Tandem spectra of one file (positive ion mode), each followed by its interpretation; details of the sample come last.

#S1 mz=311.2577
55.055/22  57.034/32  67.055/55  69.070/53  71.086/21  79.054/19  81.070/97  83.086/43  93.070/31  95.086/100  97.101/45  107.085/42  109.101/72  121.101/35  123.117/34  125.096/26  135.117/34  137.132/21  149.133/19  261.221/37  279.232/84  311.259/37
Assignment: Ion formula C19H35O3+; adduct and structure open. Likely class: Fatty Acyls. (p = 1.00). RT 7.2 min.
Annotated peaks: 55.055 C4H7+; 57.034 C3H5O+; 67.055 C5H7+; 69.070 C5H9+; 71.086 C5H11+; 79.054 C6H7+; 81.070 C6H9+; 83.086 C6H11+; 93.070 C7H9+; 95.086 C7H11+; 97.101 C7H13+; 107.085 C8H11+; 109.101 C8H13+; 121.101 C9H13+ (C10H22O3 lost); 123.117 C9H15+ (C10H20O3 lost); 125.096 C8H13O+ (C11H22O2 lost); 135.117 C10H15+ (C9H20O3 lost); 137.132 C10H17+ (C9H18O3 lost); 149.133 C11H17+ (C8H18O3 lost); 261.221 C18H29O+ (CH6O2 lost); 279.232 C18H31O2+ (CH4O lost); 311.259 C19H35O3+ precursor

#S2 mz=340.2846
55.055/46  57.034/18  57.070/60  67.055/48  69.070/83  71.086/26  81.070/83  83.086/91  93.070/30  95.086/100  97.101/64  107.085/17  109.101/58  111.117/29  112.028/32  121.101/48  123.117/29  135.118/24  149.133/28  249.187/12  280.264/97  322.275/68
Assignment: Ion formula C20H38NO3+; adduct and structure open. (p = 1.00). RT 7.2 min.
Annotated peaks: 55.055 C4H7+; 57.034 C3H5O+; 57.070 C4H9+; 67.055 C5H7+; 69.070 C5H9+; 71.086 C5H11+; 81.070 C6H9+; 83.086 C6H11+; 93.070 C7H9+; 95.086 C7H11+; 97.101 C7H13+; 107.085 C8H11+; 109.101 C8H13+; 111.117 C8H15+; 121.101 C9H13+; 123.117 C9H15+; 135.118 C10H15+; 149.133 C11H17+ (C9H21NO3 lost); 280.264 C18H34NO+ (C2H4O2 lost); 322.275 C20H36NO2+ (H2O lost)

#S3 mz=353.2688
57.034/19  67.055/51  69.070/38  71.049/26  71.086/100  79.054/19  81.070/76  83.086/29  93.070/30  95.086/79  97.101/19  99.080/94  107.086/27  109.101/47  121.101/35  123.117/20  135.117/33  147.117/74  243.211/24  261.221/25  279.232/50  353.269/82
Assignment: Ion formula C21H37O4+; adduct and structure open. (p = 1.00). RT 7.2 min.
Annotated peaks: 57.034 C3H5O+; 67.055 C5H7+; 69.070 C5H9+; 71.049 C4H7O+; 71.086 C5H11+; 79.054 C6H7+; 81.070 C6H9+; 83.086 C6H11+; 93.070 C7H9+; 95.086 C7H11+; 97.101 C7H13+; 99.080 C6H11O+; 107.086 C8H11+; 109.101 C8H13+; 121.101 C9H13+; 123.117 C9H15+; 135.117 C10H15+; 147.117 C11H15+; 243.211 C18H27+ (C3H10O4 lost); 261.221 C18H29O+ (C3H8O3 lost); 279.232 C18H31O2+ (C3H6O2 lost); 353.269 C21H37O4+ precursor

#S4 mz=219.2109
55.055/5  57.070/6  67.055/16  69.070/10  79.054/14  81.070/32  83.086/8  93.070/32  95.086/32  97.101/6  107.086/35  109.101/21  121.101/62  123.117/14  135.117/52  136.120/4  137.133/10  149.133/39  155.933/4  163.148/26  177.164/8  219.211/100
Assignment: Ion formula C16H27+; adduct and structure open. (p = 1.00). RT 7.2 min.
Annotated peaks: 55.055 C4H7+ (C12H20 lost); 57.070 C4H9+ (C12H18 lost); 67.055 C5H7+ (C11H20 lost); 69.070 C5H9+ (C11H18 lost); 79.054 C6H7+ (C10H20 lost); 81.070 C6H9+ (C10H18 lost); 83.086 C6H11+ (C10H16 lost); 93.070 C7H9+ (C9H18 lost); 95.086 C7H11+ (C9H16 lost); 97.101 C7H13+ (C9H14 lost); 107.086 C8H11+ (C8H16 lost); 109.101 C8H13+ (C8H14 lost); 121.101 C9H13+ (C7H14 lost); 123.117 C9H15+ (C7H12 lost); 135.117 C10H15+ (C6H12 lost); 137.133 C10H17+ (C6H10 lost); 149.133 C11H17+ (C5H10 lost); 163.148 C12H19+ (C4H8 lost); 177.164 C13H21+ (C3H6 lost); 219.211 C16H27+ precursor

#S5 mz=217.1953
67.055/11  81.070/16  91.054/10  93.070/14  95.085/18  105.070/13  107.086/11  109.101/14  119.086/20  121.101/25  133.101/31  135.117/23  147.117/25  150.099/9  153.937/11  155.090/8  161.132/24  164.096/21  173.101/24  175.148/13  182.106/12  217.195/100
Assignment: Ion formula C16H25+; adduct and structure open. (p = 1.00). RT 7.3 min.
Annotated peaks: 67.055 C5H7+ (C11H18 lost); 81.070 C6H9+ (C10H16 lost); 91.054 C7H7+ (C9H18 lost); 93.070 C7H9+ (C9H16 lost); 95.085 C7H11+ (C9H14 lost); 105.070 C8H9+ (C8H16 lost); 107.086 C8H11+ (C8H14 lost); 109.101 C8H13+ (C8H12 lost); 119.086 C9H11+ (C7H14 lost); 121.101 C9H13+ (C7H12 lost); 133.101 C10H13+ (C6H12 lost); 135.117 C10H15+ (C6H10 lost); 147.117 C11H15+ (C5H10 lost); 161.132 C12H17+ (C4H8 lost); 175.148 C13H19+ (C3H6 lost); 217.195 C16H25+ precursor

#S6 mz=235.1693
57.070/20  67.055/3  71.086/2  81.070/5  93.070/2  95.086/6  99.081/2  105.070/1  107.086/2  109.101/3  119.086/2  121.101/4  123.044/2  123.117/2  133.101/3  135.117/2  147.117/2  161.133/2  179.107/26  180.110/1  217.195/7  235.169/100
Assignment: C15H23O2+; most likely C15H22O2 as [M+H]+. No structure assigned. (p = 0.99). RT 7.3 min.
Annotated peaks: 57.070 C4H9+ (C11H14O2 lost); 67.055 C5H7+ (C10H16O2 lost); 71.086 C5H11+ (C10H12O2 lost); 81.070 C6H9+ (C9H14O2 lost); 93.070 C7H9+ (C8H14O2 lost); 95.086 C7H11+ (C8H12O2 lost); 99.081 C6H11O+ (C9H12O lost); 105.070 C8H9+ (C7H14O2 lost); 107.086 C8H11+ (C7H12O2 lost); 109.101 C8H13+ (C7H10O2 lost); 119.086 C9H11+ (C6H12O2 lost); 121.101 C9H13+ (C6H10O2 lost); 123.044 C7H7O2+ (C8H16 lost); 123.117 C9H15+ (C6H8O2 lost); 133.101 C10H13+ (C5H10O2 lost); 135.117 C10H15+ (C5H8O2 lost); 147.117 C11H15+ (C4H8O2 lost); 161.133 C12H17+ (C3H6O2 lost); 179.107 C11H15O2+ (C4H8 lost); 235.169 C15H23O2+ precursor
Possible structures for C15H22O2 [M+H]+ (probability): 3,5-Ditert-butyl-4-hydroxybenzaldehyde, CC(C)(C)c1cc(C=O)cc(C(C)(C)C)c1O 0.22; 3,5-Di-tert-butylsalicylaldehyde, CC(C)(C)c1cc(C=O)c(O)c(C(C)(C)C)c1 0.13; 3,5-Di-tert-butylbenzoic acid, CC(C)(C)c1cc(C(=O)O)cc(C(C)(C)C)c1 0.04; something else 0.61

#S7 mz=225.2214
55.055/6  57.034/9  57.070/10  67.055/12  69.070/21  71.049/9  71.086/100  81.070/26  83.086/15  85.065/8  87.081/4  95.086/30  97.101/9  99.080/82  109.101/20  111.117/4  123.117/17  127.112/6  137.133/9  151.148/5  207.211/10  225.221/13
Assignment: Ion formula C15H29O+; adduct and structure open. (p = 1.00). RT 7.3 min.
Annotated peaks: 55.055 C4H7+ (C11H22O lost); 57.034 C3H5O+ (C12H24 lost); 57.070 C4H9+ (C11H20O lost); 67.055 C5H7+ (C10H22O lost); 69.070 C5H9+ (C10H20O lost); 71.049 C4H7O+ (C11H22 lost); 71.086 C5H11+ (C10H18O lost); 81.070 C6H9+ (C9H20O lost); 83.086 C6H11+ (C9H18O lost); 85.065 C5H9O+ (C10H20 lost); 87.081 C5H11O+ (C10H18 lost); 95.086 C7H11+ (C8H18O lost); 97.101 C7H13+ (C8H16O lost); 99.080 C6H11O+ (C9H18 lost); 109.101 C8H13+ (C7H16O lost); 111.117 C8H15+ (C7H14O lost); 123.117 C9H15+ (C6H14O lost); 127.112 C8H15O+ (C7H14 lost); 137.133 C10H17+ (C5H12O lost); 151.148 C11H19+ (C4H10O lost); 207.211 C15H27+ (H2O lost); 225.221 C15H29O+ precursor

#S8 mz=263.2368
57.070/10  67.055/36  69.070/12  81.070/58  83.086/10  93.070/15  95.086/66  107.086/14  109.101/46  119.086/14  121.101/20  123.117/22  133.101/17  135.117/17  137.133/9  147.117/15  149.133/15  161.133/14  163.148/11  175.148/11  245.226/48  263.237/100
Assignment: Ion formula C18H31O+; adduct and structure open. Likely class: Fatty Acyls. (p = 1.00). RT 7.3 min.
Annotated peaks: 57.070 C4H9+; 67.055 C5H7+ (C13H24O lost); 69.070 C5H9+ (C13H22O lost); 81.070 C6H9+ (C12H22O lost); 83.086 C6H11+ (C12H20O lost); 93.070 C7H9+ (C11H22O lost); 95.086 C7H11+ (C11H20O lost); 107.086 C8H11+ (C10H20O lost); 109.101 C8H13+ (C10H18O lost); 119.086 C9H11+ (C9H20O lost); 121.101 C9H13+ (C9H18O lost); 123.117 C9H15+ (C9H16O lost); 133.101 C10H13+ (C8H18O lost); 135.117 C10H15+ (C8H16O lost); 137.133 C10H17+ (C8H14O lost); 147.117 C11H15+ (C7H16O lost); 149.133 C11H17+ (C7H14O lost); 161.133 C12H17+ (C6H14O lost); 163.148 C12H19+ (C6H12O lost); 175.148 C13H19+ (C5H12O lost); 245.226 C18H29+ (H2O lost); 263.237 C18H31O+ precursor

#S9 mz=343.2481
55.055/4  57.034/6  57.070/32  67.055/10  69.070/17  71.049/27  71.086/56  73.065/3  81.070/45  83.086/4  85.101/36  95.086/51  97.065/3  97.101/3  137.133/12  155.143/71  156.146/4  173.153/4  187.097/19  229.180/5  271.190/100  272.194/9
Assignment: Ion formula C19H35O5+; adduct and structure open. (p = 0.91). RT 7.3 min.
Annotated peaks: 55.055 C4H7+; 57.034 C3H5O+; 57.070 C4H9+; 67.055 C5H7+; 69.070 C5H9+; 71.049 C4H7O+; 71.086 C5H11+; 81.070 C6H9+; 83.086 C6H11+; 85.101 C6H13+; 95.086 C7H11+; 137.133 C10H17+; 155.143 C10H19O+ (C9H16O4 lost); 187.097 C9H15O4+ (C10H20O lost); 229.180 C13H25O3+ (C6H10O2 lost); 271.190 C15H27O4+ (C4H8O lost)

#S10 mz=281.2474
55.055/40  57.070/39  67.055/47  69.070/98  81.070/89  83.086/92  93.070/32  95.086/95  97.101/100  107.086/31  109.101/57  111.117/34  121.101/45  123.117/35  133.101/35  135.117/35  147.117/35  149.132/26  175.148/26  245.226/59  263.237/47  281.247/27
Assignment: Ion formula C18H33O2+; adduct and structure open. Likely class: Fatty Acyls. (p = 1.00). RT 7.3 min.
Annotated peaks: 55.055 C4H7+; 57.070 C4H9+; 67.055 C5H7+; 69.070 C5H9+; 81.070 C6H9+; 83.086 C6H11+ (C12H22O2 lost); 93.070 C7H9+ (C11H24O2 lost); 95.086 C7H11+ (C11H22O2 lost); 97.101 C7H13+ (C11H20O2 lost); 107.086 C8H11+ (C10H22O2 lost); 109.101 C8H13+ (C10H20O2 lost); 111.117 C8H15+ (C10H18O2 lost); 121.101 C9H13+ (C9H20O2 lost); 123.117 C9H15+ (C9H18O2 lost); 133.101 C10H13+ (C8H20O2 lost); 135.117 C10H15+ (C8H18O2 lost); 147.117 C11H15+ (C7H18O2 lost); 149.132 C11H17+ (C7H16O2 lost); 245.226 C18H29+ (2 H2O lost); 263.237 C18H31O+ (H2O lost); 281.247 C18H33O2+ precursor

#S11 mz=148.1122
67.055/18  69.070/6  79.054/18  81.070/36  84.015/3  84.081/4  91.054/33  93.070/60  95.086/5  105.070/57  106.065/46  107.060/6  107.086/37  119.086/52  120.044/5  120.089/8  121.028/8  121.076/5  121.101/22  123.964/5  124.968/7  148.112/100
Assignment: Ion formula C10H14N+; adduct and structure open. (p = 0.99). RT 7.3 min.
Annotated peaks: 67.055 C5H7+ (C5H7N lost); 69.070 C5H9+ (C5H5N lost); 79.054 C6H7+ (C4H7N lost); 81.070 C6H9+ (C4H5N lost); 84.081 C5H10N+ (C5H4 lost); 91.054 C7H7+ (C3H7N lost); 93.070 C7H9+ (C3H5N lost); 95.086 C7H11+ (C3H3N lost); 105.070 C8H9+ (C2H5N lost); 106.065 C7H8N+ (C3H6 lost); 107.086 C8H11+ (C2H3N lost); 119.086 C9H11+ (CH3N lost); 121.101 C9H13+ (HCN lost); 148.112 C10H14N+ precursor

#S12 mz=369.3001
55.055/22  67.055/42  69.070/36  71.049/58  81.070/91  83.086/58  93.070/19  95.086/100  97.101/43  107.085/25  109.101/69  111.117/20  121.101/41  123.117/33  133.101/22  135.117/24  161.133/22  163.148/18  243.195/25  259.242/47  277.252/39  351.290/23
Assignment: Level 3: related to MG 18:1, with +C (+12.0000 Da). Formula C22H40O4, [M+H]+. Treat the relationship as a lead only. RT 7.4 min.
Annotated peaks: 55.055 C4H7+; 67.055 C5H7+; 69.070 C5H9+; 71.049 C4H7O+; 81.070 C6H9+; 83.086 C6H11+; 93.070 C7H9+; 95.086 C7H11+; 97.101 C7H13+; 107.085 C8H11+; 109.101 C8H13+; 111.117 C8H15+; 121.101 C9H13+; 123.117 C9H15+; 133.101 C10H13+; 135.117 C10H15+; 161.133 C12H17+; 163.148 C12H19+; 259.242 C19H31+ (C3H10O4 lost); 277.252 C19H33O+ (C3H8O3 lost); 351.290 C22H39O3+ (H2O lost)

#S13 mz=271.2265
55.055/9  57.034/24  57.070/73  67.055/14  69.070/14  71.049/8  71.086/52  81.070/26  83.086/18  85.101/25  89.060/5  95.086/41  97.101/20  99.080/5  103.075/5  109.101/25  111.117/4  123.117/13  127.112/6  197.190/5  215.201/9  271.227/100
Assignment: Ion formula C16H31O3+; adduct and structure open. Likely class: Glycerolipids. (p = 1.00). RT 7.4 min.
Annotated peaks: 55.055 C4H7+; 57.034 C3H5O+; 57.070 C4H9+; 67.055 C5H7+; 69.070 C5H9+; 71.049 C4H7O+; 71.086 C5H11+; 81.070 C6H9+ (C10H22O3 lost); 83.086 C6H11+ (C10H20O3 lost); 85.101 C6H13+ (C10H18O3 lost); 95.086 C7H11+ (C9H20O3 lost); 97.101 C7H13+ (C9H18O3 lost); 99.080 C6H11O+ (C10H20O2 lost); 103.075 C5H11O2+ (C11H20O lost); 109.101 C8H13+ (C8H18O3 lost); 111.117 C8H15+ (C8H16O3 lost); 123.117 C9H15+ (C7H16O3 lost); 127.112 C8H15O+ (C8H16O2 lost); 197.190 C13H25O+ (C3H6O2 lost); 215.201 C13H27O2+ (C3H4O lost); 271.227 C16H31O3+ precursor

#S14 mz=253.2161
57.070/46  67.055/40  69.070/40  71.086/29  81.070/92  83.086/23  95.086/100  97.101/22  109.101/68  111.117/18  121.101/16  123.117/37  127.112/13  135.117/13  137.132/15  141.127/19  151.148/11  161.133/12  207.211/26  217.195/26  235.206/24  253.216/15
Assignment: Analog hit: 8-hydroxy-8-(3-octyloxiran-2-yl)octanoic acid | CCCCCCCCC1OC1C(O)CCCCCCC(=O)O | [M+H-2H2O]+ | delta -26.0157 | -C2H2. Ion formula C16H29O2+. Treat the relationship as a lead only. RT 7.4 min.
Annotated peaks: 57.070 C4H9+ (C12H20O2 lost); 67.055 C5H7+ (C11H22O2 lost); 69.070 C5H9+ (C11H20O2 lost); 71.086 C5H11+ (C11H18O2 lost); 81.070 C6H9+ (C10H20O2 lost); 83.086 C6H11+ (C10H18O2 lost); 95.086 C7H11+ (C9H18O2 lost); 97.101 C7H13+ (C9H16O2 lost); 109.101 C8H13+ (C8H16O2 lost); 111.117 C8H15+ (C8H14O2 lost); 121.101 C9H13+ (C7H16O2 lost); 123.117 C9H15+ (C7H14O2 lost); 135.117 C10H15+ (C6H14O2 lost); 137.132 C10H17+ (C6H12O2 lost); 141.127 C9H17O+ (C7H12O lost); 151.148 C11H19+ (C5H10O2 lost); 207.211 C15H27+ (CH2O2 lost); 217.195 C16H25+ (2 H2O lost); 235.206 C16H27O+ (H2O lost); 253.216 C16H29O2+ precursor

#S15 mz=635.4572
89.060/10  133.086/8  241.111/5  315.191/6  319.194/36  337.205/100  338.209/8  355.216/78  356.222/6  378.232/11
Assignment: No confident match or formula. RT 7.4 min.

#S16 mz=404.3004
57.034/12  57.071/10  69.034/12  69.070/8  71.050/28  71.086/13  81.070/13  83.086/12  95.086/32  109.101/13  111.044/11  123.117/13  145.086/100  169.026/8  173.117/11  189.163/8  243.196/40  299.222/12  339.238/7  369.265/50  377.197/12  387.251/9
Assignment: C21H42NO6+; most likely C21H38O6 as [M+NH4]+. No structure assigned. Likely class: Glycerolipids. (p = 0.98). RT 7.4 min.
Annotated peaks: 57.034 C3H5O+; 57.071 C4H9+; 69.034 C4H5O+; 69.070 C5H9+; 71.050 C4H7O+; 71.086 C5H11+; 81.070 C6H9+; 83.086 C6H11+; 95.086 C7H11+; 109.101 C8H13+; 111.044 C6H7O2+; 123.117 C9H15+; 145.086 C7H13O3+; 173.117 C9H17O3+; 189.163 C14H21+; 243.196 C14H27O3+ (C7H15NO3 lost); 299.222 C17H31O4+ (C4H11NO2 lost); 369.265 C21H37O5+ (H2O + NH3 lost)

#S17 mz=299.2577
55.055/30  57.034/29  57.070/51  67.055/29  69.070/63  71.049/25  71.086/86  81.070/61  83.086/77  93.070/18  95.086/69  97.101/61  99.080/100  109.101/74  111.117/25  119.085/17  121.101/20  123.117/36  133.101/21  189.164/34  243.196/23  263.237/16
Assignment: Ion formula C18H35O3+; adduct and structure open. Likely class: Fatty Acyls. (p = 1.00). RT 7.4 min.
Annotated peaks: 55.055 C4H7+; 57.034 C3H5O+; 57.070 C4H9+; 67.055 C5H7+; 69.070 C5H9+; 71.049 C4H7O+; 71.086 C5H11+; 81.070 C6H9+; 83.086 C6H11+; 93.070 C7H9+; 95.086 C7H11+; 97.101 C7H13+; 99.080 C6H11O+; 109.101 C8H13+ (C10H22O3 lost); 111.117 C8H15+ (C10H20O3 lost); 119.085 C9H11+ (C9H24O3 lost); 121.101 C9H13+ (C9H22O3 lost); 123.117 C9H15+ (C9H20O3 lost); 133.101 C10H13+ (C8H22O3 lost); 243.196 C14H27O3+ (C4H8 lost); 263.237 C18H31O+ (2 H2O lost)

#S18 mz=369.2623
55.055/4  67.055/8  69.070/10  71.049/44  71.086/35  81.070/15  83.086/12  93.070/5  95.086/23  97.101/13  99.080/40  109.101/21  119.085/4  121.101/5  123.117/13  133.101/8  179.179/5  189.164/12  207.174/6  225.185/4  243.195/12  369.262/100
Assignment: Ion formula C21H37O5+; adduct and structure open. May be an in-source fragment. (p = 0.92). RT 7.5 min.
Annotated peaks: 55.055 C4H7+; 67.055 C5H7+; 69.070 C5H9+; 71.049 C4H7O+; 71.086 C5H11+; 81.070 C6H9+; 83.086 C6H11+; 93.070 C7H9+; 95.086 C7H11+; 97.101 C7H13+; 99.080 C6H11O+; 109.101 C8H13+; 119.085 C9H11+; 121.101 C9H13+; 123.117 C9H15+; 133.101 C10H13+; 179.179 C13H23+ (C8H14O5 lost); 189.164 C14H21+ (C7H16O5 lost); 207.174 C14H23O+ (C7H14O4 lost); 225.185 C14H25O2+ (C7H12O3 lost); 243.195 C14H27O3+ (C7H10O2 lost); 369.262 C21H37O5+ precursor

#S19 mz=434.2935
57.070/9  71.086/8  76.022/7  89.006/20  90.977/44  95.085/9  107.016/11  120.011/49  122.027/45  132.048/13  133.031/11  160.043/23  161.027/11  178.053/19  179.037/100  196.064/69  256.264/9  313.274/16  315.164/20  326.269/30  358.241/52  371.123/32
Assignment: C22H44NO5S+; most likely C22H43NO5S as [M+H]+. No structure assigned. Likely class: Carboxylic acids and derivatives. (p = 0.98). RT 7.5 min.
Annotated peaks: 57.070 C4H9+; 71.086 C5H11+; 76.022 C2H6NS+; 89.006 C3H5OS+; 95.085 C7H11+; 107.016 C3H7O2S+; 120.011 C3H6NO2S+; 122.027 C3H8NO2S+; 132.048 C5H10NOS+; 133.031 C5H9O2S+; 160.043 C6H10NO2S+; 161.027 C6H9O3S+; 178.053 C6H12NO3S+; 179.037 C6H11O4S+; 196.064 C6H14NO4S+; 256.264 C16H34NO+ (C6H10O4S lost); 313.274 C19H37O3+ (C3H7NO2S lost); 326.269 C19H36NO3+ (C3H8O2S lost); 358.241 C19H36NO3S+ (C3H8O2 lost)
Possible structures for C22H43NO5S [M+H]+ (probability): CCCCCCCCCCCCCCCC(=O)NC(CSCC(O)CO)C(=O)O 0.50; CCCCCCCCCCCCCCCC(=O)NC(CSC(CO)CO)C(=O)O 0.09; something else 0.41

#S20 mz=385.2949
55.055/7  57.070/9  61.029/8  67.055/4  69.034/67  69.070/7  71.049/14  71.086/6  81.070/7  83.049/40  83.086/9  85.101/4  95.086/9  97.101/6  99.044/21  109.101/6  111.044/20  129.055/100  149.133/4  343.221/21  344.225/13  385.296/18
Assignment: Ion formula C22H41O5+; adduct and structure open. Likely class: Fatty Acyls. (p = 1.00). RT 7.5 min.
Annotated peaks: 55.055 C4H7+; 57.070 C4H9+; 61.029 C2H5O2+; 67.055 C5H7+; 69.034 C4H5O+; 69.070 C5H9+; 71.049 C4H7O+; 71.086 C5H11+; 81.070 C6H9+; 83.049 C5H7O+; 83.086 C6H11+; 95.086 C7H11+; 97.101 C7H13+; 99.044 C5H7O2+; 109.101 C8H13+; 111.044 C6H7O2+; 129.055 C6H9O3+; 385.296 C22H41O5+ precursor

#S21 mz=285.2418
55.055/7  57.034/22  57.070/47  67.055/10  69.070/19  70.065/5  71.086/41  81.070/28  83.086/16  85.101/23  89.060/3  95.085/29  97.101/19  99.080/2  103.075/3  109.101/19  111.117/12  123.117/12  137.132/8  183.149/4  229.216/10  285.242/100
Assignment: Level 4: C17H33O3+. RT 7.6 min.
Annotated peaks: 55.055 C4H7+; 57.034 C3H5O+; 57.070 C4H9+; 67.055 C5H7+; 69.070 C5H9+; 71.086 C5H11+; 81.070 C6H9+; 83.086 C6H11+; 85.101 C6H13+; 95.085 C7H11+ (C10H22O3 lost); 97.101 C7H13+ (C10H20O3 lost); 99.080 C6H11O+ (C11H22O2 lost); 103.075 C5H11O2+ (C12H22O lost); 109.101 C8H13+ (C9H20O3 lost); 111.117 C8H15+ (C9H18O3 lost); 123.117 C9H15+ (C8H18O3 lost); 137.132 C10H17+ (C7H16O3 lost); 229.216 C14H29O2+ (C3H4O lost); 285.242 C17H33O3+ precursor

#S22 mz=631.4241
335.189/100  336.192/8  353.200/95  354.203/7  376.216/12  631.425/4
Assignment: Unknown. RT 7.6 min.

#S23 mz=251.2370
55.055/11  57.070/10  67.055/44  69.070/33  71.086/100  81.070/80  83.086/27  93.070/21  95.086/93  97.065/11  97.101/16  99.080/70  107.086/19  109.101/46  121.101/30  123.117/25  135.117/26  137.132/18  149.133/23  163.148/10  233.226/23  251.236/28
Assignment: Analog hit: FA 16:1 | [M+H-H2O]+ | delta +14.0157 | +CH2. Ion formula C17H31O+. Suggests one more CH2 (methylated form or homolog). The scaffold is a hypothesis. RT 7.6 min.
Annotated peaks: 55.055 C4H7+ (C13H24O lost); 57.070 C4H9+ (C13H22O lost); 67.055 C5H7+ (C12H24O lost); 69.070 C5H9+ (C12H22O lost); 71.086 C5H11+ (C12H20O lost); 81.070 C6H9+ (C11H22O lost); 83.086 C6H11+ (C11H20O lost); 93.070 C7H9+ (C10H22O lost); 95.086 C7H11+ (C10H20O lost); 97.065 C6H9O+ (C11H22 lost); 97.101 C7H13+ (C10H18O lost); 99.080 C6H11O+ (C11H20 lost); 107.086 C8H11+ (C9H20O lost); 109.101 C8H13+ (C9H18O lost); 121.101 C9H13+ (C8H18O lost); 123.117 C9H15+ (C8H16O lost); 135.117 C10H15+ (C7H16O lost); 137.132 C10H17+ (C7H14O lost); 149.133 C11H17+ (C6H14O lost); 163.148 C12H19+ (C5H12O lost); 233.226 C17H29+ (H2O lost); 251.236 C17H31O+ precursor

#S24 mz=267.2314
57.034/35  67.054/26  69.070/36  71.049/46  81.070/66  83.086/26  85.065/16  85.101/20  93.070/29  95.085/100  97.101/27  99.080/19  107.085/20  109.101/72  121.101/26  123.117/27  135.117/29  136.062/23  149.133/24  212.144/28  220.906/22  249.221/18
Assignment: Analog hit: FA 18:1 | [M+H]+ | delta -16.0313 | -CH4. Ion C17H31O2+, neutral C17H30O2. Treat the relationship as a lead only. RT 7.6 min.
Annotated peaks: 57.034 C3H5O+; 67.054 C5H7+; 69.070 C5H9+ (C12H22O2 lost); 71.049 C4H7O+ (C13H24O lost); 81.070 C6H9+ (C11H22O2 lost); 83.086 C6H11+ (C11H20O2 lost); 85.065 C5H9O+ (C12H22O lost); 85.101 C6H13+ (C11H18O2 lost); 93.070 C7H9+ (C10H22O2 lost); 95.085 C7H11+ (C10H20O2 lost); 97.101 C7H13+ (C10H18O2 lost); 99.080 C6H11O+ (C11H20O lost); 107.085 C8H11+ (C9H20O2 lost); 109.101 C8H13+ (C9H18O2 lost); 121.101 C9H13+ (C8H18O2 lost); 123.117 C9H15+ (C8H16O2 lost); 135.117 C10H15+ (C7H16O2 lost); 149.133 C11H17+ (C6H14O2 lost); 249.221 C17H29O+ (H2O lost)

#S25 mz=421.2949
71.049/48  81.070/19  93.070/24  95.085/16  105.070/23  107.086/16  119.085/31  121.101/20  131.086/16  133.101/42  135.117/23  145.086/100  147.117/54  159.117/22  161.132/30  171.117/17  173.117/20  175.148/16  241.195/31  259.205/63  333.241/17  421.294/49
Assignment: Ion formula C25H41O5+; adduct and structure open. (p = 1.00). RT 7.6 min.
Annotated peaks: 71.049 C4H7O+; 81.070 C6H9+; 93.070 C7H9+; 95.085 C7H11+; 105.070 C8H9+; 107.086 C8H11+; 119.085 C9H11+; 121.101 C9H13+; 131.086 C10H11+; 133.101 C10H13+; 135.117 C10H15+; 145.086 C7H13O3+; 147.117 C11H15+; 159.117 C12H15+; 161.132 C12H17+; 171.117 C13H15+; 173.117 C9H17O3+; 175.148 C13H19+; 241.195 C18H25+ (C7H16O5 lost); 259.205 C18H27O+ (C7H14O4 lost); 421.294 C25H41O5+ precursor

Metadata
Source given for the study: food fermentation metagenome
MS platform: Q Exactive
Preparation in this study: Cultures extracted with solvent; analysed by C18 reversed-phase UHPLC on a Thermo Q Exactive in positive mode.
Method: C18 RP-UHPLC positive, Q Exactive
Project: cheese cultures - Jan 2018
Keywords: cheese, bacteria, fungi, untargeted
Accession: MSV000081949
